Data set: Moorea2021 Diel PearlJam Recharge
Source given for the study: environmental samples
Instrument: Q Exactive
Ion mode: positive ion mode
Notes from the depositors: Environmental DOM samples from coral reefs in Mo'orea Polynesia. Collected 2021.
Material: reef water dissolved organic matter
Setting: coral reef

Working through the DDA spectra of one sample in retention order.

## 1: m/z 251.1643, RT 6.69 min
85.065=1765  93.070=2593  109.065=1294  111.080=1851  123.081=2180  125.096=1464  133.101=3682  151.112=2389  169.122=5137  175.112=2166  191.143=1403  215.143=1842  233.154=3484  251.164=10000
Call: Ion formula C15H23O3+; adduct and structure open. (p = 1.00)

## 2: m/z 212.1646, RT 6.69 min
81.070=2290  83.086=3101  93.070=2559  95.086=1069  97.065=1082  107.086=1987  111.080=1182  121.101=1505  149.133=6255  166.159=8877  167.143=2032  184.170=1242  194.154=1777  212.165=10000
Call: Main product ions: 166.159 C11H20N+, 149.133 C11H17+. Ion formula C12H22NO2+; adduct and structure open. (p = 1.00)

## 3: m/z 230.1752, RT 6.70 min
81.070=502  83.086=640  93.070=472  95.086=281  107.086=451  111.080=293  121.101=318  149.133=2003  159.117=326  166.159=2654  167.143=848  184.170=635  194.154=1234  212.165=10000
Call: C12H24NO3+; most likely C12H23NO3 as [M+H]+. No structure assigned. Class: Fatty Acyls. (p = 0.98).
Ranked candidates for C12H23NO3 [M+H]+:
12-amino-12-oxododecanoic acid, NC(=O)CCCCCCCCCCC(=O)O (in silico): 21%
none of these: 79%

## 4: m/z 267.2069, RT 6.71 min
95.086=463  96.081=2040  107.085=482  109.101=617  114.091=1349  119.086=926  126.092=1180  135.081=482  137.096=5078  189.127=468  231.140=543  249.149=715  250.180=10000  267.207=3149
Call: Ion formula C15H27N2O2+; adduct and structure open. (p = 0.97)

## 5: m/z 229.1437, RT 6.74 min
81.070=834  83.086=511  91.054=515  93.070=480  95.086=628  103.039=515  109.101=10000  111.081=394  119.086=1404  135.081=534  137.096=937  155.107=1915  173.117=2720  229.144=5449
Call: C12H21O4+; most likely C12H20O4 as [M+H]+. No structure assigned. (p = 0.92)

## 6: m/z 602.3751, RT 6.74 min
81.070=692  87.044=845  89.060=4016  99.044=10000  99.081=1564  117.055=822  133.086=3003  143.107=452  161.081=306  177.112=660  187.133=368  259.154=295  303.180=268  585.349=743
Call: C27H56NO13+; most likely C27H52O13 as [M+NH4]+. No structure assigned. (p = 1.00)

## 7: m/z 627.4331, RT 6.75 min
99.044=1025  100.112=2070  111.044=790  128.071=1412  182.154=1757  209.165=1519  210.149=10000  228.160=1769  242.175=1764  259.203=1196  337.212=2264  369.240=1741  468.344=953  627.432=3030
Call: C32H59N4O8+; most likely C32H58N4O8 as [M+H]+. No structure assigned. Class: Fatty Acyls. (p = 0.98)

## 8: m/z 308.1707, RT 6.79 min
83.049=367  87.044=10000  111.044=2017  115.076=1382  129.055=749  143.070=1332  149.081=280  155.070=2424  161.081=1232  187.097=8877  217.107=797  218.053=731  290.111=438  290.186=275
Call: Assigned ions: 187.097 C9H15O4+, 155.070 C8H11O3+, 87.044 C4H7O2+. C13H26NO7+; most likely C13H22O7 as [M+NH4]+. No structure assigned. (p = 0.99).
Ranked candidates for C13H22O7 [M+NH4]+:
COC(=O)CCCCC(=O)OCCOCCOC(C)=O (in silico): 11%
none of these: 89%

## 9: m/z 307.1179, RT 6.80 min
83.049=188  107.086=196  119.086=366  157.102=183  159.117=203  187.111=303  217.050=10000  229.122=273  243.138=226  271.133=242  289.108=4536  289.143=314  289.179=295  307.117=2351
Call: C16H19O6+; most likely C16H18O6 as [M+H]+. No structure assigned. (p = 0.90)

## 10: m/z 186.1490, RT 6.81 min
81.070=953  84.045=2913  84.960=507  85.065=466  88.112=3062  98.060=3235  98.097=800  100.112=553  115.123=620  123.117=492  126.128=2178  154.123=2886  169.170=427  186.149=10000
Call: Assigned ions: 154.123 C9H16NO+, 126.128 C8H16N+, 98.060 C5H8NO+, 88.112 C5H14N+, 84.045 C4H6NO+, 81.070 C6H9+. Ion formula C10H20NO2+; adduct and structure open. (p = 1.00)

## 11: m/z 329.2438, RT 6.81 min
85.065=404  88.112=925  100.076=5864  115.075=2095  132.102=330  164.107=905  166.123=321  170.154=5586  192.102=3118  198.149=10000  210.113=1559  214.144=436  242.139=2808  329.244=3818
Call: C17H33N2O4+; most likely C17H32N2O4 as [M+H]+. No structure assigned. (p = 0.98)

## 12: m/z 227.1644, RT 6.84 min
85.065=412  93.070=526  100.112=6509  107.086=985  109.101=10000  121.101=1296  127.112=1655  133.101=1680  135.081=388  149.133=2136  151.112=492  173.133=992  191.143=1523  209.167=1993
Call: Assigned ions: 149.133 C11H17+, 133.101 C10H13+, 127.112 C8H15O+, 109.101 C8H13+. C13H23O3+; most likely C13H22O3 as [M+H]+. No structure assigned. (p = 0.90)

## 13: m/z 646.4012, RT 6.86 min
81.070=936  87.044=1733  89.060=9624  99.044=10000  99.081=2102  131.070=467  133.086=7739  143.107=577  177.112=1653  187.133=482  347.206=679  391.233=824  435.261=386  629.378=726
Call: C29H60NO14+; most likely C29H56O14 as [M+NH4]+. No structure assigned. Class: Carboxylic acids and derivatives. (p = 0.98).
Ranked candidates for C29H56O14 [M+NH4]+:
C#CCOCCOCCOCCOCCOCCOCCOCCOCCOCCOCCOCCOCCOCCO: 21%
none of these: 79%

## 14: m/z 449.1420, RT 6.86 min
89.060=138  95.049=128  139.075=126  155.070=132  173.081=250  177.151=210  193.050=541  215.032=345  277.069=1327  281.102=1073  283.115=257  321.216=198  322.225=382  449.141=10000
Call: C20H26NaO10+; most likely C20H26O10 as [M+Na]+. No structure assigned. (p = 0.95)

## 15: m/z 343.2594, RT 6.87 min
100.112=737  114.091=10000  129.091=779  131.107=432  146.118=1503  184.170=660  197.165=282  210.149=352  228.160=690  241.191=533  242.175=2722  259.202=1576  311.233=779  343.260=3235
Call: Fragments: 259.202 C13H27N2O3+, 242.175 C13H24NO3+, 146.118 C7H16NO2+, 114.091 C6H12NO+. C18H35N2O4+; most likely C18H34N2O4 as [M+H]+. No structure assigned. Class: Fatty Acyls. (p = 0.98)

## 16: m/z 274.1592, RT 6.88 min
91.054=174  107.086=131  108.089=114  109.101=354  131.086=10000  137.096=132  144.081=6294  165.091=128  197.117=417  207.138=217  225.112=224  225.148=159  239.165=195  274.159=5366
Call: C20H20N+; most likely C20H19N as [M+H]+. No structure assigned. (p = 0.95)

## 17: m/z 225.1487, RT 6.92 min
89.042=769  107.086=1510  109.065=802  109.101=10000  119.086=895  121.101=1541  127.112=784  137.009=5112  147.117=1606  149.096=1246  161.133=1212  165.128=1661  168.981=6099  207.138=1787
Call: Main product ions: 207.138 C13H19O2+, 165.128 C11H17O+, 147.117 C11H15+, 109.101 C8H13+. C13H21O3+; most likely C13H20O3 as [M+H]+. No structure assigned. (p = 0.90)

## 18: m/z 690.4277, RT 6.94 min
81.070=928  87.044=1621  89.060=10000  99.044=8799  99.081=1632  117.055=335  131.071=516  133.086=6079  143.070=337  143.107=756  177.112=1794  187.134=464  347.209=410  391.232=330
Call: C31H64NO15+; most likely C31H60O15 as [M+NH4]+. No structure assigned. Class: Organooxygen compounds. (p = 0.99).
Ranked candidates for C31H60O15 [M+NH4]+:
C#CCOCCOCCOCCOCCOCCOCCOCCOCCOCCOCCOCCOCCOCCOCCO: 19%
C=CC(=O)OCCOCCOCCOCCOCCOCCOCCOCCOCCOCCOCCOCCOCCOCC: 6%
none of these: 75%

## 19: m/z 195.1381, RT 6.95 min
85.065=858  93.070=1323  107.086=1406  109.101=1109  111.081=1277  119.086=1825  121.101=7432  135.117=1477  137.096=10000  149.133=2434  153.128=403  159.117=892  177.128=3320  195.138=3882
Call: Ion formula C12H19O2+; adduct and structure open. (p = 1.00)

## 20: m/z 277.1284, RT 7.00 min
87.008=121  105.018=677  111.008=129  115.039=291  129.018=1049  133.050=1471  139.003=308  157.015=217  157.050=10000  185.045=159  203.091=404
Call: Peaks explained: 203.091 C9H15O5+, 157.050 C7H9O4+, 133.050 C5H9O4+, 129.018 C5H5O4+, 115.039 C5H7O3+, 105.018 C3H5O4+. Neutral formula C12H20O7 ([M+H]+); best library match Triethyl citrate, SMILES CCOC(=O)CC(O)(CC(=O)OCC)C(=O)OCC. Belongs to Organic acids and derivatives > Carboxylic acids and derivatives.

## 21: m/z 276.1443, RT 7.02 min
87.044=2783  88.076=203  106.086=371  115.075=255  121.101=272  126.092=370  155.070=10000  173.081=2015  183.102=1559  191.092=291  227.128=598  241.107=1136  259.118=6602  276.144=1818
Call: Ion formula C12H22NO6+; adduct and structure open. (p = 1.00)

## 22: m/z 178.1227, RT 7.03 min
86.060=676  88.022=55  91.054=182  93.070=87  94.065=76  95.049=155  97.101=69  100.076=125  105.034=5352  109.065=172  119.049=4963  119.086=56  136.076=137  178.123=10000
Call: C11H16NO+; most likely C11H15NO as [M+H]+. No structure assigned. Class: Benzene and substituted derivatives. (p = 1.00)

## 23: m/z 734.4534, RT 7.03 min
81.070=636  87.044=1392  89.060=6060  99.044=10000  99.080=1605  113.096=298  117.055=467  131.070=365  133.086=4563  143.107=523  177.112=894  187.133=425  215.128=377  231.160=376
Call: C33H68NO16+; most likely C33H64O16 as [M+NH4]+. No structure assigned. (p = 0.97)

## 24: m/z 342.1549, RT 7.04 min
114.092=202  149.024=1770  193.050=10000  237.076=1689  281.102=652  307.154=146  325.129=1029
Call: C16H24NO7+; most likely C16H20O7 as [M+NH4]+. No structure assigned. (p = 0.99).
Ranked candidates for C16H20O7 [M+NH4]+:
O=C1OCCOCCOCCOCCOC(=O)c2cccc1c2: 27%
O=C1OCCOCCOCCOCCOC(=O)c2ccccc21: 8%
O=C1OCCOCCOCCOCCOC(=O)c2ccc1cc2: 4%
none of these: 61%

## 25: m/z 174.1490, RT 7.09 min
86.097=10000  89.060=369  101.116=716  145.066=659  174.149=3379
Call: Ion formula C9H20NO2+; adduct and structure open. May be an in-source fragment. (p = 0.99)

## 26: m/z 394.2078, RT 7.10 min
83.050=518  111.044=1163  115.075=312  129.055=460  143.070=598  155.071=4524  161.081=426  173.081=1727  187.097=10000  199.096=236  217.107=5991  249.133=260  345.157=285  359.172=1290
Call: C17H32NO9+; most likely C17H28O9 as [M+NH4]+. No structure assigned. Class: Carboxylic acids and derivatives. (p = 1.00).
Ranked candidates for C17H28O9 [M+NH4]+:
COC(=O)CCCCC(=O)OCCOCCOC(=O)CCCCC(=O)O (in silico): 14%
none of these: 86%

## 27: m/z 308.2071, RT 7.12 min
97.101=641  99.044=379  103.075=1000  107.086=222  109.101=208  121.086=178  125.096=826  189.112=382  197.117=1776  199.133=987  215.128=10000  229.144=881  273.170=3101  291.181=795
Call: C14H30NO6+; most likely C14H26O6 as [M+NH4]+. No structure assigned. Class: Hydroxy acids and derivatives. (p = 1.00).
Ranked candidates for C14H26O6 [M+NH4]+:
COCCOCCOC(=O)CCCCCCCC(=O)O (in silico): 13%
none of these: 87%

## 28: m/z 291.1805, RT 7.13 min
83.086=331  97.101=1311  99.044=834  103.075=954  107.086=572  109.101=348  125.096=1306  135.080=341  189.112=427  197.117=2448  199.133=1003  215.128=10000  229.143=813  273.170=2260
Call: Fragment formulas: 273.170 C14H25O5+, 215.128 C11H19O4+, 197.117 C11H17O3+. C14H27O6+; most likely C14H26O6 as [M+H]+. No structure assigned. (p = 1.00).
Ranked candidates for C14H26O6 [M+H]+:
O=C(CCCCCCCC(=O)OCCCO)OCCO (in silico): 10%
COCCOCCOC(=O)CCCCCCCC(=O)O (in silico): 5%
none of these: 85%

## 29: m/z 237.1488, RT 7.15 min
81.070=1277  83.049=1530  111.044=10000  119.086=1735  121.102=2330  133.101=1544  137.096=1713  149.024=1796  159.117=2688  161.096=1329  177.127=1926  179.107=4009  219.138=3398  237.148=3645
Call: Main product ions: 219.138 C14H19O2+, 179.107 C11H15O2+, 177.127 C12H17O+, 159.117 C12H15+, 121.102 C9H13+, 111.044 C6H7O2+. Ion formula C14H21O3+; adduct and structure open. (p = 1.00)

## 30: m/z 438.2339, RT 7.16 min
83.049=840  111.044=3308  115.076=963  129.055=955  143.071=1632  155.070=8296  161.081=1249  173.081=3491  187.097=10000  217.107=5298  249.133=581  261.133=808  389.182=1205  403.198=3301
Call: C19H36NO10+; most likely C19H32O10 as [M+NH4]+. No structure assigned. Class: Carboxylic acids and derivatives. (p = 0.97)

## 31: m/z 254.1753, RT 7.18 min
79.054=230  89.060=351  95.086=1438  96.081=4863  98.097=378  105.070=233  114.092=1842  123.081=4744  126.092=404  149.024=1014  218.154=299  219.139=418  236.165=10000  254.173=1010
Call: Assigned ions: 236.165 C14H22NO2+, 96.081 C6H10N+. Ion formula C14H24NO3+; adduct and structure open. (p = 1.00)

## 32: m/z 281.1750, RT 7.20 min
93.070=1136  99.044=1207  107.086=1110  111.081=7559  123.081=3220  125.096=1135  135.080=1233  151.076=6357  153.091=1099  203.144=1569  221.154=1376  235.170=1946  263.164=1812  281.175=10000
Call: Ion formula C16H25O4+; adduct and structure open. (p = 1.00)

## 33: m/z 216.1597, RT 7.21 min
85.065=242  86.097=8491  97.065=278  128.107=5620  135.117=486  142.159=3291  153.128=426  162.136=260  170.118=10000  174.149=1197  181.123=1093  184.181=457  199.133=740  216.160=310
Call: C11H21NO3, seen as [M+H]+; assigned to Ethyl 3-(N-butylacetamido)propionate, CCCCN(CCC(=O)OCC)C(C)=O. Class: Carboxylic acids and derivatives. (p = 0.93).
Ranked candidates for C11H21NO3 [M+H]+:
Ethyl 3-(N-butylacetamido)propionate, CCCCN(CCC(=O)OCC)C(C)=O: 93%
none of these: 7%
